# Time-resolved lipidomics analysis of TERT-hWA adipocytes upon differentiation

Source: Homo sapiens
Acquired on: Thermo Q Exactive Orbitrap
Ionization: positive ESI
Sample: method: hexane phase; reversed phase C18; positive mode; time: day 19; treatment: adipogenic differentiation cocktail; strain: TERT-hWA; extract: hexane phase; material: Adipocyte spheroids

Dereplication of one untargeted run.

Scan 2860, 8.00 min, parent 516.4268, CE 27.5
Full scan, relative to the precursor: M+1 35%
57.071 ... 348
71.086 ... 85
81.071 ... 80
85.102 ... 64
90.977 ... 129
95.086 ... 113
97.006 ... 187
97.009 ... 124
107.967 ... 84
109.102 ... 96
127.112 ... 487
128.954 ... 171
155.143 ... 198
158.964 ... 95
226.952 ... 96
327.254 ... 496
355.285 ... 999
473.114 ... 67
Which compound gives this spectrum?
Ion formula C29H58NO6+; adduct and structure open. Class: Glycerolipids.
Assigned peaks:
  57.071: C4H9+
  71.086: C5H11+
  81.071: C6H9+
  85.102: C6H13+
  95.086: C7H11+
  109.102: C8H13+
  127.112: C8H15O+
  155.143: C10H19O+
  327.254: C19H35O4+
  355.285: C21H39O4+

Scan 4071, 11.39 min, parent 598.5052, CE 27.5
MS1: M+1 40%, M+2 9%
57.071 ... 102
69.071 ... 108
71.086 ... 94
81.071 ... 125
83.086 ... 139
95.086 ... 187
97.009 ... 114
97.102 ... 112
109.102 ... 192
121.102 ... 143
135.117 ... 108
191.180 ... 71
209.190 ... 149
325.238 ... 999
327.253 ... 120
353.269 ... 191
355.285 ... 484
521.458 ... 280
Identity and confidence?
C35H68NO6+; most likely C35H64O6 as [M+NH4]+. No structure assigned. Class: Glycerolipids.
Assigned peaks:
  57.071: C4H9+
  69.071: C5H9+
  71.086: C5H11+
  81.071: C6H9+
  83.086: C6H11+
  95.086: C7H11+
  97.102: C7H13+
  109.102: C8H13+
  121.102: C9H13+
  135.117: C10H15+
  191.180: C14H23+
  209.190: C14H25O+
  325.238: C19H33O4+
  327.253: C19H35O4+
  353.269: C21H37O4+
  355.285: C21H39O4+
  521.458: C33H61O4+ (C2H7NO2 lost)

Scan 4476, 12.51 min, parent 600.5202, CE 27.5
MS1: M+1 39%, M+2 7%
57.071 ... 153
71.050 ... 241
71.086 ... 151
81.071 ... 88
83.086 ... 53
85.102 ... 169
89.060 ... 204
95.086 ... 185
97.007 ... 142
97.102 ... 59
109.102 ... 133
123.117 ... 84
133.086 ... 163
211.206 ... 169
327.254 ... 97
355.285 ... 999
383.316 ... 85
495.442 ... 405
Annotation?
C35H70NO6+; most likely C35H66O6 as [M+NH4]+. No structure assigned. Class: Glycerolipids.
Assigned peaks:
  57.071: C4H9+
  71.050: C4H7O+
  71.086: C5H11+
  81.071: C6H9+
  83.086: C6H11+
  85.102: C6H13+
  95.086: C7H11+
  97.102: C7H13+
  109.102: C8H13+
  123.117: C9H15+
  211.206: C14H27O+
  327.254: C19H35O4+
  355.285: C21H39O4+
  495.442: C31H59O4+

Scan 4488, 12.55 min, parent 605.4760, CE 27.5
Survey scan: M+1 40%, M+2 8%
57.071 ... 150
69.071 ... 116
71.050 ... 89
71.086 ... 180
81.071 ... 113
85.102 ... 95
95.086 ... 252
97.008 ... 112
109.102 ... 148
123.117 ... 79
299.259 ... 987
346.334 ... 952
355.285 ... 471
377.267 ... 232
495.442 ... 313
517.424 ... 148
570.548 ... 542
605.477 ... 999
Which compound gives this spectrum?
Tentative composition C35H66NaO6+.
Assigned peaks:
  57.071: C4H9+
  69.071: C5H9+
  71.050: C4H7O+
  71.086: C5H11+
  81.071: C6H9+
  85.102: C6H13+
  95.086: C7H11+
  109.102: C8H13+
  123.117: C9H15+
  299.259: C18H35O3+
  355.285: C21H39O4+
  377.267: C21H38NaO4+
  517.424: C31H58NaO4+ (C4H8O2 lost)
  605.477: C35H66NaO6+ precursor

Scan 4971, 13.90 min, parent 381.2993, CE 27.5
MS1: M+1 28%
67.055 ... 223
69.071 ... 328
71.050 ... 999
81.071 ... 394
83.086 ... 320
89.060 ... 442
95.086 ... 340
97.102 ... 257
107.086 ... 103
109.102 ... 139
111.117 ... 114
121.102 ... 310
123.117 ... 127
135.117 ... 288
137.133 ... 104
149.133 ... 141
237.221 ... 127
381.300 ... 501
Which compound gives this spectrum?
Ion formula C23H41O4+; adduct and structure open. May be an in-source fragment.
Assigned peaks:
  67.055: C5H7+
  69.071: C5H9+
  71.050: C4H7O+
  81.071: C6H9+
  83.086: C6H11+
  95.086: C7H11+
  97.102: C7H13+
  107.086: C8H11+
  109.102: C8H13+
  111.117: C8H15+
  121.102: C9H13+
  123.117: C9H15+
  135.117: C10H15+
  137.133: C10H17+
  149.133: C11H17+
  237.221: C16H29O+
  381.300: C23H41O4+ precursor

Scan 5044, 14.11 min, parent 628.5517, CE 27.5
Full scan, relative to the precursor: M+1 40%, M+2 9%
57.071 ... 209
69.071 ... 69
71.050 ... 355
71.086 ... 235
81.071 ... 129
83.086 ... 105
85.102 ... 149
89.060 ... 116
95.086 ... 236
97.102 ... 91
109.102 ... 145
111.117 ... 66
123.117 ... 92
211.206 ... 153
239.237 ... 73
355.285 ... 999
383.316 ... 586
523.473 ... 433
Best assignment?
C37H74NO6+; most likely C37H70O6 as [M+NH4]+. No structure assigned. Class: Glycerolipids.
Assigned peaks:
  57.071: C4H9+
  69.071: C5H9+
  71.050: C4H7O+
  71.086: C5H11+
  81.071: C6H9+
  83.086: C6H11+
  85.102: C6H13+
  95.086: C7H11+
  97.102: C7H13+
  109.102: C8H13+
  111.117: C8H15+
  123.117: C9H15+
  211.206: C14H27O+
  239.237: C16H31O+
  355.285: C21H39O4+
  383.316: C23H43O4+
  523.473: C33H63O4+

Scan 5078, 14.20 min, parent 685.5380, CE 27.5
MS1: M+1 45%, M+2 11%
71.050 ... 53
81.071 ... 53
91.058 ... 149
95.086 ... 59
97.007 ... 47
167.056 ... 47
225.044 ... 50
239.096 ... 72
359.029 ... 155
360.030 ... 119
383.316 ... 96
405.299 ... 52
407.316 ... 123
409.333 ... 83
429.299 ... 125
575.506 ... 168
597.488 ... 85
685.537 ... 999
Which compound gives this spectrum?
Tentative composition C41H74NaO6+.
Assigned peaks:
  71.050: C4H7O+
  81.071: C6H9+
  95.086: C7H11+
  167.056: C5H11O6+
  405.299: C23H42NaO4+
  409.333: C25H45O4+
  429.299: C25H42NaO4+
  575.506: C37H67O4+
  685.537: C41H74NaO6+ precursor

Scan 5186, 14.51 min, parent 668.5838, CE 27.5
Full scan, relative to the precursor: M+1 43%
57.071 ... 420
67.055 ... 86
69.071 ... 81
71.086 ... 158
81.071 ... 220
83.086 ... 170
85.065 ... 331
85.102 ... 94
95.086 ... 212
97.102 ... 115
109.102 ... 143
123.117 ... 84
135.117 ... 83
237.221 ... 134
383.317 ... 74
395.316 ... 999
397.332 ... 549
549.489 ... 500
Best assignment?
Tentative composition C40H78NO6+.
Assigned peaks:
  57.071: C4H9+
  67.055: C5H7+
  69.071: C5H9+
  71.086: C5H11+
  81.071: C6H9+
  83.086: C6H11+
  85.065: C5H9O+
  85.102: C6H13+
  95.086: C7H11+
  97.102: C7H13+
  109.102: C8H13+
  123.117: C9H15+
  135.117: C10H15+
  237.221: C16H29O+
  383.317: C23H43O4+
  395.316: C24H43O4+
  397.332: C24H45O4+
  549.489: C35H65O4+

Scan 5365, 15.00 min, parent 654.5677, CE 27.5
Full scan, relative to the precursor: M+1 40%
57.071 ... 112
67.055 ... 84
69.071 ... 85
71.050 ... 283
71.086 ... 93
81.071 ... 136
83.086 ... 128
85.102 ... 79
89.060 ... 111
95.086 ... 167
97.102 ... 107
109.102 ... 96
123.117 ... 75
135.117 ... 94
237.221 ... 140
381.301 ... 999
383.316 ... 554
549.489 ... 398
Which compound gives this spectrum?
Level 3: TG 36:1 | C39H72O6 | [M+NH4]+. Only the total of carbons and double bonds is known.
Assigned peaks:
  57.071: C4H9+
  67.055: C5H7+
  69.071: C5H9+
  71.050: C4H7O+
  71.086: C5H11+
  81.071: C6H9+
  83.086: C6H11+
  85.102: C6H13+
  95.086: C7H11+
  97.102: C7H13+
  109.102: C8H13+
  123.117: C9H15+
  135.117: C10H15+
  237.221: C16H29O+
  381.301: C23H41O4+
  383.316: C23H43O4+
  549.489: C35H65O4+

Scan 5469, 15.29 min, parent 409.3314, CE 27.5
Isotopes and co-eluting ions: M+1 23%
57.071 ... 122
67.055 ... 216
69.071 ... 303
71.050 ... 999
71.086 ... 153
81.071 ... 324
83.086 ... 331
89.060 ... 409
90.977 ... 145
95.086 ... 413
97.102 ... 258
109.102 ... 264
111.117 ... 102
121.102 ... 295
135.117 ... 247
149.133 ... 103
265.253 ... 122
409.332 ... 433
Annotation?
Ion formula C25H45O4+; adduct and structure open. May be an in-source fragment.
Assigned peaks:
  57.071: C4H9+
  67.055: C5H7+
  69.071: C5H9+
  71.050: C4H7O+
  71.086: C5H11+
  81.071: C6H9+
  83.086: C6H11+
  95.086: C7H11+
  97.102: C7H13+
  109.102: C8H13+
  111.117: C8H15+
  121.102: C9H13+
  135.117: C10H15+
  149.133: C11H17+
  265.253: C18H33O+
  409.332: C25H45O4+ precursor

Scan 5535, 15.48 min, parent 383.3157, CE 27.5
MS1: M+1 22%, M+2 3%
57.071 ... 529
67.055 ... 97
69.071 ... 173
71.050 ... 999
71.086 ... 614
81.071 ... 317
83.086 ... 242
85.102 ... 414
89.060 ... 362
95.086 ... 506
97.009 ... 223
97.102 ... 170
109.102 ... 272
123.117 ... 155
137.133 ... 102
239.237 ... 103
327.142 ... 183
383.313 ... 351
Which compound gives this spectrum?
Ion formula C23H43O4+; adduct and structure open. Class: Glycerolipids. May be an in-source fragment.
Assigned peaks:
  57.071: C4H9+
  67.055: C5H7+
  69.071: C5H9+
  71.050: C4H7O+
  71.086: C5H11+
  81.071: C6H9+
  83.086: C6H11+
  85.102: C6H13+
  95.086: C7H11+
  97.102: C7H13+
  109.102: C8H13+
  123.117: C9H15+
  137.133: C10H17+
  239.237: C16H31O+
  383.313: C23H43O4+ precursor

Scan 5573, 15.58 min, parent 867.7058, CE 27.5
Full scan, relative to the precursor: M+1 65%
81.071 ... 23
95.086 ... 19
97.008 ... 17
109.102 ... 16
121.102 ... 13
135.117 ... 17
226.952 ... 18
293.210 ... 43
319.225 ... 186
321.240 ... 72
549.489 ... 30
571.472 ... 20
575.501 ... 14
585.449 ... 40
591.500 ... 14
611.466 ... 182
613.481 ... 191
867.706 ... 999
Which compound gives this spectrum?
C53H96NaO7+; most likely C53H96O7 as [M+Na]+. No structure assigned. Class: Fatty Acyls.
Assigned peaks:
  81.071: C6H9+
  95.086: C7H11+
  109.102: C8H13+
  121.102: C9H13+
  135.117: C10H15+
  293.210: C16H30NaO3+
  319.225: C18H32NaO3+
  321.240: C18H34NaO3+
  571.472: C35H64NaO4+
  611.466: C37H64NaO5+
  613.481: C37H66NaO5+
  867.706: C53H96NaO7+ precursor

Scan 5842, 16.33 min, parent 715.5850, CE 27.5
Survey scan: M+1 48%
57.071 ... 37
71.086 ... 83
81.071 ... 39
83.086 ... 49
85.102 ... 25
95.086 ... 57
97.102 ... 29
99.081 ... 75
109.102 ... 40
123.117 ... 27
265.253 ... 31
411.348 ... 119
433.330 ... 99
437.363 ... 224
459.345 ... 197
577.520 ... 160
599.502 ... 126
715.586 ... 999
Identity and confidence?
C43H80NaO6+; most likely C43H80O6 as [M+Na]+. No structure assigned. Class: Glycerolipids.
Assigned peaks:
  57.071: C4H9+
  71.086: C5H11+
  81.071: C6H9+
  83.086: C6H11+
  85.102: C6H13+
  95.086: C7H11+
  97.102: C7H13+
  99.081: C6H11O+
  109.102: C8H13+
  123.117: C9H15+
  265.253: C18H33O+
  433.330: C25H46NaO4+
  459.345: C27H48NaO4+
  599.502: C37H68NaO4+
  715.586: C43H80NaO6+ precursor

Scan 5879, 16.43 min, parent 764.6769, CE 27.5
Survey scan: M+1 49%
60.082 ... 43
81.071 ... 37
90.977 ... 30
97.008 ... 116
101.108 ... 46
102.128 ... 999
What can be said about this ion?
Ion formula C47H90NO6+; adduct and structure open. Class: Glycerolipids.

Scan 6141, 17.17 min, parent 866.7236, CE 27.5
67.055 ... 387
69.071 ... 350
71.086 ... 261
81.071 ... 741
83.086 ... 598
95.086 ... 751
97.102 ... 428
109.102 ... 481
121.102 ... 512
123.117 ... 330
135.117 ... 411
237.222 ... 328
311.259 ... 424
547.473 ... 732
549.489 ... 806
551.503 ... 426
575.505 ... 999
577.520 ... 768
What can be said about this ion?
C55H96NO6+; most likely C55H92O6 as [M+NH4]+. No structure assigned. Class: Glycerolipids.
Assigned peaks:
  67.055: C5H7+
  69.071: C5H9+
  71.086: C5H11+
  81.071: C6H9+
  83.086: C6H11+
  95.086: C7H11+
  97.102: C7H13+
  109.102: C8H13+
  121.102: C9H13+
  123.117: C9H15+
  135.117: C10H15+
  237.222: C16H29O+
  311.259: C19H35O3+
  547.473: C35H63O4+
  549.489: C35H65O4+
  575.505: C37H67O4+
  577.520: C37H69O4+

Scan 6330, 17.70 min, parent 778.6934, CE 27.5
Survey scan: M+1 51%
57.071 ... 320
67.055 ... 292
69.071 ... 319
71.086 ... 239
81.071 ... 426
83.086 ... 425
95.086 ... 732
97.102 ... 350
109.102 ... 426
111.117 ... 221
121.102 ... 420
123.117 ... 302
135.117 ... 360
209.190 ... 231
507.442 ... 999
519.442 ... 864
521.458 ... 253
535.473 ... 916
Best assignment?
Ion formula C48H92NO6+; adduct and structure open. Class: Glycerolipids.
Assigned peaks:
  57.071: C4H9+
  67.055: C5H7+
  69.071: C5H9+
  71.086: C5H11+
  81.071: C6H9+
  83.086: C6H11+
  95.086: C7H11+
  97.102: C7H13+
  109.102: C8H13+
  111.117: C8H15+
  121.102: C9H13+
  123.117: C9H15+
  135.117: C10H15+
  209.190: C14H25O+
  507.442: C32H59O4+
  519.442: C33H59O4+
  521.458: C33H61O4+
  535.473: C34H63O4+

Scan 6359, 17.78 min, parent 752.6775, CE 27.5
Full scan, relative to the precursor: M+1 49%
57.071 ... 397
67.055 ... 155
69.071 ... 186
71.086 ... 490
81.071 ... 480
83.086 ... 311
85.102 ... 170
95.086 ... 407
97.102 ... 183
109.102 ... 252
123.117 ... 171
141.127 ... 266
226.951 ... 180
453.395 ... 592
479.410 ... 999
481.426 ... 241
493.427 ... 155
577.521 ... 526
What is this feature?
Ion formula C46H90NO6+; adduct and structure open. Class: Glycerolipids.
Assigned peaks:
  57.071: C4H9+
  67.055: C5H7+
  69.071: C5H9+
  71.086: C5H11+
  81.071: C6H9+
  83.086: C6H11+
  85.102: C6H13+
  95.086: C7H11+
  97.102: C7H13+
  109.102: C8H13+
  123.117: C9H15+
  141.127: C9H17O+
  453.395: C28H53O4+
  479.410: C30H55O4+
  481.426: C30H57O4+
  493.427: C31H57O4+
  577.521: C37H69O4+

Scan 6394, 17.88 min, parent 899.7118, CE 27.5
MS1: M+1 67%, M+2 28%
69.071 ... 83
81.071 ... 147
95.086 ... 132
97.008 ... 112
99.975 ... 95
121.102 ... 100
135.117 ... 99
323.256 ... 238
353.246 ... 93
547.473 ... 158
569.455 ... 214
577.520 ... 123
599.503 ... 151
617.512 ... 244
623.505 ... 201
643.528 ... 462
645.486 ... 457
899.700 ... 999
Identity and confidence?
C57H96NaO6+; most likely C57H96O6 as [M+Na]+. No structure assigned. Class: Glycerolipids.
Assigned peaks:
  69.071: C5H9+
  81.071: C6H9+
  95.086: C7H11+
  121.102: C9H13+
  135.117: C10H15+
  323.256: C18H36NaO3+
  353.246: C22H34NaO2+
  569.455: C35H62NaO4+
  599.503: C37H68NaO4+
  617.512: C37H70NaO5+
  643.528: C39H72NaO5+
  645.486: C41H66NaO4+

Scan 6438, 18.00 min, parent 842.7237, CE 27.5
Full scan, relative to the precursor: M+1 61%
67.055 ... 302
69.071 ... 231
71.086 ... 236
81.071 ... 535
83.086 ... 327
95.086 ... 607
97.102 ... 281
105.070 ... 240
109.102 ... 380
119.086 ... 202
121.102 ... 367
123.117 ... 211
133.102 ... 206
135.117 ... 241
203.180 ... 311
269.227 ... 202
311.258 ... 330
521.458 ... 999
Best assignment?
Tentative composition C53H96NO6+.
Assigned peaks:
  67.055: C5H7+
  69.071: C5H9+
  71.086: C5H11+
  81.071: C6H9+
  83.086: C6H11+
  95.086: C7H11+
  97.102: C7H13+
  105.070: C8H9+
  109.102: C8H13+
  119.086: C9H11+
  121.102: C9H13+
  123.117: C9H15+
  133.102: C10H13+
  135.117: C10H15+
  203.180: C15H23+
  269.227: C20H29+
  521.458: C33H61O4+

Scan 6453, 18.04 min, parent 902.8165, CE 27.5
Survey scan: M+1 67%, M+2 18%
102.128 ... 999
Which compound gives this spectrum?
Ion formula C57H108NO6+; adduct and structure open.

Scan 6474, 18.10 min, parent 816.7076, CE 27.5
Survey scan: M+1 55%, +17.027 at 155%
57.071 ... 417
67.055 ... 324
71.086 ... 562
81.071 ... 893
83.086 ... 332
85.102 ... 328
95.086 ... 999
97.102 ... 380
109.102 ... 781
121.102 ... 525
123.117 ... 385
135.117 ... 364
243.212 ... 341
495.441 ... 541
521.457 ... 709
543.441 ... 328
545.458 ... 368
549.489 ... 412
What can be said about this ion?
[M+NH4]+ of TG 48:4, C51H90O6 (rule-based lipid annotation).
Assigned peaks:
  57.071: C4H9+
  67.055: C5H7+
  71.086: C5H11+
  81.071: C6H9+
  83.086: C6H11+
  85.102: C6H13+
  95.086: C7H11+
  97.102: C7H13+
  109.102: C8H13+
  121.102: C9H13+
  123.117: C9H15+
  135.117: C10H15+
  243.212: C18H27+
  521.457: C33H61O4+
  545.458: C35H61O4+
  549.489: C35H65O4+

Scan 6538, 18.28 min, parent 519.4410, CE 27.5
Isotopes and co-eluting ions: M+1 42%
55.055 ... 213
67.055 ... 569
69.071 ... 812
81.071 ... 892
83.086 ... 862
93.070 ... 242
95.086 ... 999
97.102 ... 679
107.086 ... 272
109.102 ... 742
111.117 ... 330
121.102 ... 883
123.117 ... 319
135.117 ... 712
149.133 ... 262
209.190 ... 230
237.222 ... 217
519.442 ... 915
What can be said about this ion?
Ion formula C33H59O4+; adduct and structure open. Class: Glycerolipids.
Assigned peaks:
  55.055: C4H7+
  67.055: C5H7+
  69.071: C5H9+
  81.071: C6H9+
  83.086: C6H11+
  93.070: C7H9+
  95.086: C7H11+
  97.102: C7H13+
  107.086: C8H11+
  109.102: C8H13+
  111.117: C8H15+
  121.102: C9H13+
  123.117: C9H15+
  135.117: C10H15+
  149.133: C11H17+
  209.190: C14H25O+
  237.222: C16H29O+
  519.442: C33H59O4+ precursor

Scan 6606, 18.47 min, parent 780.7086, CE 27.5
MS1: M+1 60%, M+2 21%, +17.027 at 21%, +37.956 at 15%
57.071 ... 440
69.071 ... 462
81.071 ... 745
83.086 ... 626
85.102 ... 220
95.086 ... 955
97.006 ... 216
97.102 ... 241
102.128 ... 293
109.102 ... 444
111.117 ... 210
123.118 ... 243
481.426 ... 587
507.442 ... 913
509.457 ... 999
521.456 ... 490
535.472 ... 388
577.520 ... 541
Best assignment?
Ion formula C48H94NO6+; adduct and structure open. Class: Glycerolipids.
Assigned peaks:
  57.071: C4H9+
  69.071: C5H9+
  81.071: C6H9+
  83.086: C6H11+
  85.102: C6H13+
  95.086: C7H11+
  97.102: C7H13+
  109.102: C8H13+
  111.117: C8H15+
  123.118: C9H15+
  481.426: C30H57O4+
  507.442: C32H59O4+
  509.457: C32H61O4+
  577.520: C37H69O4+

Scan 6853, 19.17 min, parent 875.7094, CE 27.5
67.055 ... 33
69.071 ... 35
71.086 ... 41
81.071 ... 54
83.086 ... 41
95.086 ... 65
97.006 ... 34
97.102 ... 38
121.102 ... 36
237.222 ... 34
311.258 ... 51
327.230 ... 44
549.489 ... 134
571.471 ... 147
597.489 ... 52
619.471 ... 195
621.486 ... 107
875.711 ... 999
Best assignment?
C55H96NaO6+; most likely C55H96O6 as [M+Na]+. No structure assigned. Class: Glycerolipids.
Assigned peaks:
  67.055: C5H7+
  69.071: C5H9+
  71.086: C5H11+
  81.071: C6H9+
  83.086: C6H11+
  95.086: C7H11+
  97.102: C7H13+
  121.102: C9H13+
  237.222: C16H29O+
  311.258: C19H35O3+
  327.230: C20H32NaO2+
  571.471: C35H64NaO4+
  619.471: C39H64NaO4+
  621.486: C39H66NaO4+
  875.711: C55H96NaO6+ precursor

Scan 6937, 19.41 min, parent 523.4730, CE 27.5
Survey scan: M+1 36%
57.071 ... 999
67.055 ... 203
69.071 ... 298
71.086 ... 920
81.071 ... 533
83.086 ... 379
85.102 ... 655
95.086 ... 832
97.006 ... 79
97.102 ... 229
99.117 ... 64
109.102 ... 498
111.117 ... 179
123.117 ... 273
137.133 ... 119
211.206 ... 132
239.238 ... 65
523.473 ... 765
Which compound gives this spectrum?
Ion formula C33H63O4+; adduct and structure open. Class: Glycerolipids.
Assigned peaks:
  57.071: C4H9+
  67.055: C5H7+
  69.071: C5H9+
  71.086: C5H11+
  81.071: C6H9+
  83.086: C6H11+
  85.102: C6H13+
  95.086: C7H11+
  97.102: C7H13+
  99.117: C7H15+
  109.102: C8H13+
  111.117: C8H15+
  123.117: C9H15+
  137.133: C10H17+
  211.206: C14H27O+
  239.238: C16H31O+
  523.473: C33H63O4+ precursor

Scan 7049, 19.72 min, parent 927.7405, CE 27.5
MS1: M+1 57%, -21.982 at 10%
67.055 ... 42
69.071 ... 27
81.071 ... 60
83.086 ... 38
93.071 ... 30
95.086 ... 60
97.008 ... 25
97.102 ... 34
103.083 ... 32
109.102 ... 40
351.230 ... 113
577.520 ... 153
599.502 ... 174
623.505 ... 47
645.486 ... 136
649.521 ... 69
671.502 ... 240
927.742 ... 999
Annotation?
Tentative composition C59H100NaO6+.
Assigned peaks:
  67.055: C5H7+
  69.071: C5H9+
  81.071: C6H9+
  83.086: C6H11+
  93.071: C7H9+
  95.086: C7H11+
  97.102: C7H13+
  109.102: C8H13+
  351.230: C22H32NaO2+
  599.502: C37H68NaO4+
  645.486: C41H66NaO4+
  671.502: C43H68NaO4+
  927.742: C59H100NaO6+ precursor

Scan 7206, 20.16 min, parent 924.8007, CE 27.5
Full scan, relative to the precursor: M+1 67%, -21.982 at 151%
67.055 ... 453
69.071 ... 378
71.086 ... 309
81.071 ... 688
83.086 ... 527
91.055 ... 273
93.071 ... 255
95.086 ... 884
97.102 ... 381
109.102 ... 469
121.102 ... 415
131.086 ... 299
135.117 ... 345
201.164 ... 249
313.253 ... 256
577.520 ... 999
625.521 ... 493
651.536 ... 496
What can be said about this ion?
Tentative composition C59H106NO6+.
Assigned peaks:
  67.055: C5H7+
  69.071: C5H9+
  71.086: C5H11+
  81.071: C6H9+
  83.086: C6H11+
  91.055: C7H7+
  93.071: C7H9+
  95.086: C7H11+
  97.102: C7H13+
  109.102: C8H13+
  121.102: C9H13+
  131.086: C10H11+
  135.117: C10H15+
  201.164: C15H21+
  313.253: C22H33O+
  577.520: C37H69O4+
  625.521: C41H69O4+
  651.536: C43H71O4+

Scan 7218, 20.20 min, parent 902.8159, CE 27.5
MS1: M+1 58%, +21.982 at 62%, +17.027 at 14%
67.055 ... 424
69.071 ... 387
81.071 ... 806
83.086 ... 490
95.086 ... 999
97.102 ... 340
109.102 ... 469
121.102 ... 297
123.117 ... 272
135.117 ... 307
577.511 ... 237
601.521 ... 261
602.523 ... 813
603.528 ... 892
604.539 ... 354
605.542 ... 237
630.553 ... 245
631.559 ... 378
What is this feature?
Ion formula C57H108NO6+; adduct and structure open. Class: Glycerolipids.
Assigned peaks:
  67.055: C5H7+
  69.071: C5H9+
  81.071: C6H9+
  83.086: C6H11+
  95.086: C7H11+
  97.102: C7H13+
  109.102: C8H13+
  121.102: C9H13+
  123.117: C9H15+
  135.117: C10H15+
  577.511: C36H67NO4+•
  601.521: C39H69O4+
  605.542: C38H71NO4+•

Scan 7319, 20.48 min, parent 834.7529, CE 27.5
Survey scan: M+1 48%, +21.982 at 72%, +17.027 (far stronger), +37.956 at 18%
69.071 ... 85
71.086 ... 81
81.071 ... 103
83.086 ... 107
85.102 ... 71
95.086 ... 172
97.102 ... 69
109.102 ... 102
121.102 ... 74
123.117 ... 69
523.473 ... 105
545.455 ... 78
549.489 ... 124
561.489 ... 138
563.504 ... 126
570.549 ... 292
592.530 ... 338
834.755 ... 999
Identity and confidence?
Ion formula C52H100NO6+; adduct and structure open. Class: Glycerolipids.
Assigned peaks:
  69.071: C5H9+
  71.086: C5H11+
  81.071: C6H9+
  83.086: C6H11+
  85.102: C6H13+
  95.086: C7H11+
  97.102: C7H13+
  109.102: C8H13+
  121.102: C9H13+
  123.117: C9H15+
  523.473: C33H63O4+
  549.489: C35H65O4+
  561.489: C36H65O4+
  563.504: C36H67O4+
  570.549: C35H72NO4+
  592.530: C37H70NO4+
  834.755: C52H100NO6+ precursor
